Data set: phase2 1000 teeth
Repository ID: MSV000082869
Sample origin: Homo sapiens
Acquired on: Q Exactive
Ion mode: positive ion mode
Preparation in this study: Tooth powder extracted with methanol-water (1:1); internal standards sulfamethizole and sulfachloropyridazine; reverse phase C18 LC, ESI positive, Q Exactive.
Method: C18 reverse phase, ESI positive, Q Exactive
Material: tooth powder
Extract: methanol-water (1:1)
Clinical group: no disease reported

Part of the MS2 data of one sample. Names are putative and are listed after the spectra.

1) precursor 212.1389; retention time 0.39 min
1. 84.0807 , 13 = C5H10N+
2. 98.0599 , 6 = C5H8NO+
3. 110.0711 , 8 = C5H8N3+
4. 114.0912 , 7 = C6H12NO+ loss of C4H6N2O
5. 115.0864 , 65 = C5H11N2O+ loss of C5H7NO
6. 125.0707 , 13 = C6H9N2O+ loss of C4H9NO
7. 153.0656 , 6 = C7H9N2O2+ loss of C3H9N
8. 153.1020 , 6 = C8H13N2O+ loss of C2H5NO
9. 167.0811 , 7 = C8H11N2O2+ loss of C2H7N
10. 167.1176 , 21 = C9H15N2O+ loss of CH3NO
11. 194.1292 , 10 = C10H16N3O+ loss of H2O
12. 195.0757 , 25
13. 195.1124 , 43 = C10H15N2O2+ loss of NH3
14. 212.1392 , 100 = precursor
2) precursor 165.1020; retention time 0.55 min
1. 120.0806 , 100 = C8H10N+ loss of CH3NO
2. 147.0913 , 5 = C9H11N2+ loss of H2O
3. 165.1018 , 54 = precursor
3) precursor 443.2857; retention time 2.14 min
1. 86.0601 , 8 = C4H8NO+
2. 86.0964 , 35 = C5H12N+
3. 98.0599 , 8 = C5H8NO+
4. 120.0805 , 4 = C8H10N+
5. 126.0549 , 11 = C6H8NO2+
6. 142.1225 , 5 = C8H16NO+
7. 187.1436 , 6 = C9H19N2O2+
8. 197.1282 , 23 = C10H17N2O2+
9. 215.1392 , 4 = C10H19N2O3+
10. 225.1230 , 17 = C11H17N2O3+
11. 229.1545 , 100 = C11H21N2O3+
4) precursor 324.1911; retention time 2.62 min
1. 85.0648 , 11 = C5H9O+
2. 86.0966 , 4 = C5H12N+
3. 115.0865 , 14 = C5H11N2O+
4. 182.1174 , 100 = C10H16NO2+
5. 210.1124 , 76 = C11H16NO3+
6. 279.1695 , 11 = C15H23N2O3+ loss of CH3NO
7. 307.1654 , 9 = C16H23N2O4+ loss of NH3
5) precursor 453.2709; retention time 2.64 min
1. 86.0964 , 82 = C5H12N+
2. 116.0705 , 100 = C5H10NO2+
3. 120.0808 , 9 = C8H10N+
4. 197.1286 , 8 = C10H17N2O2+

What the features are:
1 (212.1389): The ion is C10H18N3O2+. Estimated probability 0.99.
2 (165.1020): Level 3: related to the [M+H]+ ion of Phenylalanine, NC(Cc1ccccc1)C(=O)O, with +HN -O (-0.9840 Da). Ion C9H13N2O+, neutral C9H12N2O. The formula is firmer than the structure.
3 (443.2857): Ion C21H39N4O6+, likely [M+H]+ of C21H38N4O6; structure open. Estimated probability 0.94.
4 (324.1911): Ion C16H26N3O4+, likely [M+H]+ of C16H25N3O4; structure open. Estimated probability 0.94.
5 (453.2709): The ion is C22H37N4O6+. Estimated probability 0.99.
